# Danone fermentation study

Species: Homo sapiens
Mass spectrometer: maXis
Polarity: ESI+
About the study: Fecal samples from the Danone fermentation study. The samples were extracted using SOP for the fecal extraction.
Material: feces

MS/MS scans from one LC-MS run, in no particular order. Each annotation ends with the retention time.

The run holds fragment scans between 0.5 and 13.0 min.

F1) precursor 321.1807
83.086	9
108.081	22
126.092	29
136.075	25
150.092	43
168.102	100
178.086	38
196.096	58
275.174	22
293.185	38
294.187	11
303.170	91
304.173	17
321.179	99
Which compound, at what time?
C17H25N2O4+; most likely C17H24N2O4 as [M+H]+. No structure assigned. Confidence 0.90. tR 199 s.

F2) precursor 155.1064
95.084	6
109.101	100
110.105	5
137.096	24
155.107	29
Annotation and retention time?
C9H15O2+; most likely C9H14O2 as [M+H]+. No structure assigned. Confidence 0.98. tR 249 s.
Possible structures for C9H14O2 [M+H]+ (probability): 2-nonen-4-olide, CCCCCC1C=CC(=O)O1: 0.43; 2-butan-2-yl-2,3-dihydropyran-6-one, CCC(C)C1CC=CC(=O)O1: 0.05; 2-butyl-3-methyl-2H-furan-5-one, CCCCC1OC(=O)C=C1C: 0.03; not listed: 0.49

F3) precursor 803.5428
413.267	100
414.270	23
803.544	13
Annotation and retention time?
Ion formula C48H76NaO8+; adduct and structure open. Likely class: Steroids and steroid derivatives. Confidence 1.00. tR 297 s.

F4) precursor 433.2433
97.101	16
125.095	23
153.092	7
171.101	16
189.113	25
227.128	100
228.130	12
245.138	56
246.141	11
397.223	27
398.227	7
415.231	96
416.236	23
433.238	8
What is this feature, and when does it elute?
Best ion formula, uncertain: C21H37O9+. tR 253 s.

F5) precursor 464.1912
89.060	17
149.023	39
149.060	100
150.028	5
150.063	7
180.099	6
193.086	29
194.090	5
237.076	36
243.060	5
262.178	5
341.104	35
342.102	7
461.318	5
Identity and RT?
C23H30NO9+; most likely C23H26O9 as [M+NH4]+. No structure assigned. Likely class: Benzene and substituted derivatives. Confidence 0.94. tR 266 s.
Possible structures for C23H26O9 [M+NH4]+ (probability): O=C(OCCOCCOC(=O)c1ccccc1C(=O)OCCOCCO)c1ccccc1 (in silico): 0.23; not listed: 0.77

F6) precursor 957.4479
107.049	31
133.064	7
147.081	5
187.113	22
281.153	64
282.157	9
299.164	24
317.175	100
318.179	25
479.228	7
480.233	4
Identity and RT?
Ion formula C50H69O18+; adduct and structure open. Confidence 0.94. tR 181 s.
Possible structures for C25H34O9 [2M+H]+ (probability): OCC1OC(OC(CCc2ccc(O)cc2)CC(O)CCc2ccc(O)cc2)C(O)C(O)C1O: 0.30; not listed: 0.70

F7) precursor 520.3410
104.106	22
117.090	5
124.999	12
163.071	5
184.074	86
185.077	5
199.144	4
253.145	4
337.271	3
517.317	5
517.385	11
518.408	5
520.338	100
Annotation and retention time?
Fragments are those of a lysophosphatidylcholine. Mass fits LPC 18:2, C26H50NO7P, as [M+H]+. Double-bond position and branching are not determined. tR 333 s.

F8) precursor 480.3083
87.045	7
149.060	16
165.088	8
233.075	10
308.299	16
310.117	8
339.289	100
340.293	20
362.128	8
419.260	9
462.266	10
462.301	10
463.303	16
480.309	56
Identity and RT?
Fragments are those of a lysophosphatidylethanolamine. Mass fits LPE 18:1, C23H46NO7P, as [M+H]+. tR 350 s.

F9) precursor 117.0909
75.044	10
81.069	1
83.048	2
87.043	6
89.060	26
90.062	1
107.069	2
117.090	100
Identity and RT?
Fragments: 89.060 C4H9O2+, 87.043 C4H7O2+, 81.069 C6H9+, 75.044 C3H7O2+. C6H13O2+; most likely C6H12O2 as [M+H]+. No structure assigned. Likely class: Fatty Acyls. Confidence 0.99. tR 197 s.
Possible structures for C6H12O2 [M+H]+ (probability): hexanoate, CCCCCC(=O)O: 0.37; 4-Methylvaleric acid, CC(C)CCC(=O)O: 0.07; 2-Methylvaleric Acid, CCCC(C)C(=O)O: 0.04; 2,2-dimethylbutyric acid, CCC(C)(C)C(=O)O: 0.03; 2-ethylbutyric acid, CCC(CC)C(=O)O: 0.03; not listed: 0.46

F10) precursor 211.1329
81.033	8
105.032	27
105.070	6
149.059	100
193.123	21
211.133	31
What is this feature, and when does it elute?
Ion formula C12H19O3+; adduct and structure open. Confidence 0.97. tR 255 s.
Possible structures (probability): CC(C)(O)C=CC1=CC(O)C(C)(O)CC1O as [M+H-H2O]+: 0.10; Cladospolide H, CC(O)CCCCCC=C1C=CC(=O)O1 as [M+H]+: 0.04; not listed: 0.86

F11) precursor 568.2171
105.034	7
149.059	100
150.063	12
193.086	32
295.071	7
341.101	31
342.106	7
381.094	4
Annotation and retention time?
Peaks explained: 341.101 C19H17O6+, 193.086 C11H13O3+, 149.059 C9H9O2+. C30H34NO10+; most likely C30H30O10 as [M+NH4]+. No structure assigned. Likely class: Benzene and substituted derivatives. Confidence 0.99. tR 353 s.
Possible structures for C30H30O10 [M+NH4]+ (probability): O=C(OCCOCCOC(=O)c1ccccc1C(=O)OCCOCCOC(=O)c1ccccc1)c1ccccc1 (in silico): 0.15; O=C(OCCOCCOC(=O)c1ccc(C(=O)OCCOCCOC(=O)c2ccccc2)cc1)c1ccccc1 (in silico): 0.06; not listed: 0.79

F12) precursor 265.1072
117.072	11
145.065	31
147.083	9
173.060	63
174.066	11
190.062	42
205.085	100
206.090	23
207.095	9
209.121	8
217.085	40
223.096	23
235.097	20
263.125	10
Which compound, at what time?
Ion formula C14H17O5+; adduct and structure open. Confidence 1.00. tR 176 s.
Possible structures for C14H16O5 [M+H]+ (probability): COC(=O)C=CC=Cc1cc(OC)c(O)c(OC)c1: 0.13; not listed: 0.87

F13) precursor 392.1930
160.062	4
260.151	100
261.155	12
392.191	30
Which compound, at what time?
C18H26N5O5+; most likely C18H25N5O5 as [M+H]+. No structure assigned. Likely class: Purine nucleosides. Confidence 0.98. tR 166 s.
Possible structures for C18H25N5O5 [M+H]+ (probability): CCCCCC(O)c1cnc2c3ncn(C4OC(CO)C(O)C4O)c3ncn12 (in silico): 0.19; CCCCCC(O)C#Cc1nc(N)c2ncn(C3OC(CO)C(O)C3O)c2n1: 0.12; not listed: 0.69

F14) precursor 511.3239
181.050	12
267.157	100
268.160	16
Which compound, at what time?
Fragment formulas: 267.157 C13H24NaO4+, 181.050 C9H9O4+. Ion formula C26H48NaO8+; adduct and structure open. Confidence 0.98. tR 170 s.

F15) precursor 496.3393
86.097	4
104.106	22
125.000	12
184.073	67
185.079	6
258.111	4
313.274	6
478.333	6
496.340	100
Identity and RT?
Fragments: 313.274 C19H37O3+, 184.073 C5H15NO4P+, 125.000 C2H6O4P+, 104.106 C5H14NO+. Fragments are those of a lysophosphatidylcholine. Mass fits LPC 16:0, C24H50NO7P, as [M+H]+. Branching and the place of the chain on the backbone are not determined. tR 344 s.

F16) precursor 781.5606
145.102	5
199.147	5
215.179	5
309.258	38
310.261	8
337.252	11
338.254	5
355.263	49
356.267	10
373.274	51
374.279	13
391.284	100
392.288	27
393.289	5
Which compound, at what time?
Ion formula C48H77O8+; adduct and structure open. Likely class: Steroids and steroid derivatives. Confidence 1.00. tR 297 s.

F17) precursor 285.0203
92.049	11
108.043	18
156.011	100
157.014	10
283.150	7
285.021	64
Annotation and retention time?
Sulfachloropyridazine, Nc1ccc(S(=O)(=O)Nc2ccc(Cl)nn2)cc1; C10H9ClN4O2S, [M+H]+. No standard was run. Likely class: Benzene and substituted derivatives. Confidence 0.90. tR 154 s.
Possible structures for C10H9ClN4O2S [M+H]+ (probability): Sulfachloropyridazine, Nc1ccc(S(=O)(=O)Nc2ccc(Cl)nn2)cc1: 0.90; Sulfaclozine, Nc1ccc(S(=O)(=O)Nc2cncc(Cl)n2)cc1: 0.04; not listed: 0.06

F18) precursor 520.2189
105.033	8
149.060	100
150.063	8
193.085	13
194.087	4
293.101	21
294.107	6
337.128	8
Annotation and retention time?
C26H34NO10+; most likely C26H30O10 as [M+NH4]+. No structure assigned. Likely class: Benzene and substituted derivatives. Confidence 0.95. tR 325 s.
Possible structures for C26H30O10 [M+NH4]+ (probability): O=C(CCC(=O)OCCOCCOC(=O)c1ccccc1)OCCOCCOC(=O)c1ccccc1 (in silico): 0.23; not listed: 0.77

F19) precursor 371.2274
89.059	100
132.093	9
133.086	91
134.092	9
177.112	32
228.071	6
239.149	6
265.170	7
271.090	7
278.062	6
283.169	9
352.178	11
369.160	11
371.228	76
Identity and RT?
Ion formula C16H35O9+; adduct and structure open. Confidence 0.92. tR 137 s.

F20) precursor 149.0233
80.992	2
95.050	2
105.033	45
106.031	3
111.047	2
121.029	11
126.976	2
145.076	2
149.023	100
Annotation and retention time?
Main product ions: 121.029 C7H5O2+, 105.033 C7H5O+. Ion formula C8H5O3+; adduct and structure open. Confidence 1.00. tR 271 s.

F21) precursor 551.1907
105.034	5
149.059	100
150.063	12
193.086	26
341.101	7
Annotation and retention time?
C30H31O10+; most likely C30H30O10 as [M+H]+. No structure assigned. Likely class: Benzene and substituted derivatives. Confidence 0.98. tR 353 s.
Possible structures for C30H30O10 [M+H]+ (probability): O=C(OCCOCCOC(=O)c1ccccc1C(=O)OCCOCCOC(=O)c1ccccc1)c1ccccc1 (in silico): 0.22; not listed: 0.78

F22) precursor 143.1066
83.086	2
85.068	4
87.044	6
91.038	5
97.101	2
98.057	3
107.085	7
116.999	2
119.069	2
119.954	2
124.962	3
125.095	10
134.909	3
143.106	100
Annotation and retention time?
Main product ions: 125.095 C8H13O+, 107.085 C8H11+. C8H15O2+; most likely C8H14O2 as [M+H]+. No structure assigned. Confidence 0.92. tR 258 s.
Possible structures for C8H14O2 [M+H]+ (probability): 6-Methylheptan-2,4-dione, CC(=O)CC(=O)CC(C)C: 0.05; 4-pentyloxetan-2-one, CCCCCC1CC(=O)O1: 0.04; 3,4-diethyloxolan-2-one, CCC1COC(=O)C1CC: 0.04; not listed: 0.87

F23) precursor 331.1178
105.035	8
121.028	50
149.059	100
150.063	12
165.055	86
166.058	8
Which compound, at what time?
Fragments: 165.055 C9H9O3+, 149.059 C9H9O2+. C18H19O6+; most likely C18H18O6 as [M+H]+. No structure assigned. Likely class: Benzene and substituted derivatives. Confidence 0.95. tR 268 s.
Possible structures for C18H18O6 [M+H]+ (probability): O=C(OCCOCCOC(=O)c1ccc(O)cc1)c1ccccc1 (in silico): 0.15; O=C(OCCOCCOC(=O)c1ccccc1O)c1ccccc1 (in silico): 0.03; not listed: 0.82

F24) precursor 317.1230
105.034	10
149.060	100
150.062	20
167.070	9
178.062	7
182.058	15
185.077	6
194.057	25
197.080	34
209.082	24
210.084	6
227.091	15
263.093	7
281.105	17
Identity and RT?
Main product ions: 209.082 C11H13O4+, 197.080 C10H13O4+, 149.060 C9H9O2+. Ion formula C14H21O8+; adduct and structure open. Possibly formed in the source. Confidence 0.98. tR 122 s.

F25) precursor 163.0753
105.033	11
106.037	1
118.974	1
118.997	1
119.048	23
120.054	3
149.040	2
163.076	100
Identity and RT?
Ion formula C10H11O2+; adduct and structure open. Confidence 1.00. tR 336 s.
Possible structures for C10H10O2 [M+H]+ (probability): Benzoylacetone, CC(=O)CC(=O)c1ccccc1: 0.14; not listed: 0.86

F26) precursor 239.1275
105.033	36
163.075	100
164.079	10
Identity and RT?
C13H19O4+; most likely C13H18O4 as [M+H]+. No structure assigned. Likely class: Benzene and substituted derivatives. Confidence 1.00. tR 233 s.
Possible structures for C13H18O4 [M+H]+ (probability): 1-(2-hydroxypropoxy)propan-2-yl benzoate, CC(O)COCC(C)OC(=O)c1ccccc1: 0.30; 3-(3-hydroxypropoxy)propyl benzoate, O=C(OCCCOCCCO)c1ccccc1: 0.12; 2-(2-hydroxypropoxy)propyl benzoate, CC(O)COC(C)COC(=O)c1ccccc1: 0.06; 1-(1-hydroxypropan-2-yloxy)propan-2-yl benzoate, CC(CO)OCC(C)OC(=O)c1ccccc1: 0.06; 2-(1-hydroxypropan-2-yloxy)propyl benzoate, CC(CO)OC(C)COC(=O)c1ccccc1: 0.03; not listed: 0.43

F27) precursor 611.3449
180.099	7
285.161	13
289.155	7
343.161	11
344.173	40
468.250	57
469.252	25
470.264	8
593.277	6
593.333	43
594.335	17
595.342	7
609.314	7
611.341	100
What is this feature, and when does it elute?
C33H47N4O7+; most likely C33H46N4O7 as [M+H]+. No structure assigned. Likely class: Tetrapyrroles and derivatives. Confidence 0.92. tR 201 s.

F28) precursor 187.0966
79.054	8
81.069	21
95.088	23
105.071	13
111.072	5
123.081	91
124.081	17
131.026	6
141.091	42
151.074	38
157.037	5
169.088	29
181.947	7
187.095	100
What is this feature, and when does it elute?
C9H15O4+; most likely C9H14O4 as [M+H]+. No structure assigned. Confidence 0.96. tR 132 s.
Possible structures for C9H14O4 [M+H]+ (probability): 3-(7-oxooxepan-2-yl)propanoic acid, O=C(O)CCC1CCCCC(=O)O1: 0.06; not listed: 0.94
